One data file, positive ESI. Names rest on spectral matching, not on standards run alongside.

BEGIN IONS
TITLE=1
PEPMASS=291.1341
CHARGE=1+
291.1355 100 C15H19N2O4+ (precursor)
273.1241 13 C15H17N2O3+
273.0882 4
245.1291 4 C14H17N2O2+
166.0863 3 C9H12NO2+
247.1423 3
273.1603 3
229.1327 3 C14H17N2O+
231.1128 2 C13H15N2O2+
274.1084 2
259.1081 1 C14H15N2O3+
245.0947 1
255.1124 1 C15H15N2O2+
255.1498 1
205.0971 1 C11H13N2O2+
227.1174 1 C14H15N2O+
231.1786 1
229.0974 1 C13H13N2O2+
END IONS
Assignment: Composition C15H19N2O4+; not identified further. Confidence 0.98. Retention 2.9 min.

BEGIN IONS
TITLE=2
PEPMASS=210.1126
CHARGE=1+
210.1120 100 C11H16NO3+ (precursor)
96.0444 59 C5H6NO+
137.0597 19 C8H9O2+
164.1069 15 C10H14NO+
140.0341 10 C6H6NO3+
192.1010 10 C11H14NO2+
193.0847 6
164.0702 4 C9H10NO2+
104.0786 4
192.0643 4
103.0754 3 C5H11O2+
89.0598 3
182.1171 2 C10H16NO2+
192.1372 2
90.0631 2
121.0647 2
150.0912 2
182.0800 1
END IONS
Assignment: Likely formula C11H15NO3 ([M+H]+, ion C11H16NO3+). Confidence 0.88. Retention 2.8 min.

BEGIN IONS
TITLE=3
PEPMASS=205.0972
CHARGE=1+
188.0705 100 C11H10NO2+
146.0600 75 C9H8NO+
205.0971 21 C11H13N2O2+ (precursor)
144.0808 12 C10H10N+
159.0917 9 C10H11N2+
118.0651 9 C8H8N+
132.0808 4 C9H10N+
170.0600 4 C11H8NO+
END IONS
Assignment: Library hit: Tryptophan; C11H12N2O2; [M+H]+; NC(Cc1c[nH]c2ccccc12)C(=O)O. Ambiguous: O=C(O)CNCc1c[nH]c2ccccc12 fits too. Belongs to Organoheterocyclic compounds > Indoles and derivatives. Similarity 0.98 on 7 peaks. Retention 2.7 min.

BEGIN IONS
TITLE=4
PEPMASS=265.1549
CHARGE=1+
265.1557 100 C14H21N2O3+ (precursor)
177.0546 65 C10H9O3+
247.1084 19
145.0284 14 C9H5O2+
247.1448 7 C14H19N2O2+
89.1074 7 C4H13N2+
148.1120 7 C10H14N+
219.1139 5
248.1281 4 C14H18NO3+
203.1181 3 C12H15N2O+
205.0975 2
248.0896 2
98.0963 2
221.1290 2
125.0234 2
229.0966 2
237.1236 1
247.0733 1
END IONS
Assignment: Composition C14H21N2O3+; not identified further. Confidence 1.00. Retention 2.7 min.

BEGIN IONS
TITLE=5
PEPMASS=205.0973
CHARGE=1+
188.0705 100 C11H10NO2+
205.0971 96 C11H13N2O2+ (precursor)
146.0600 72 C9H8NO+
177.1023 16
159.0917 12 C10H11N2+
144.0807 11 C10H10N+
118.0650 8 C8H8N+
132.0807 4 C9H10N+
187.0865 4
170.0600 4 C11H8NO+
177.0657 3
END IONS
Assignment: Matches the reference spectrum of Tryptophan. Formula C11H12N2O2, ion [M+H]+, structure NC(Cc1c[nH]c2ccccc12)C(=O)O. Alternative with the same formula: O=C(O)CNCc1c[nH]c2ccccc12. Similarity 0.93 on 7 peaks. Retention 2.8 min.

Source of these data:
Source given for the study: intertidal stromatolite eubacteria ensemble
Acquired on: Q Exactive
Preparation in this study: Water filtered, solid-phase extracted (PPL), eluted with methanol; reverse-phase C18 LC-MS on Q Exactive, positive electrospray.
Sample: material: pool water (dissolved organic matter); site: S2; setting: stromatolite barrage pool; method: C18 reverse phase, positive ESI, Q Exactive
Project: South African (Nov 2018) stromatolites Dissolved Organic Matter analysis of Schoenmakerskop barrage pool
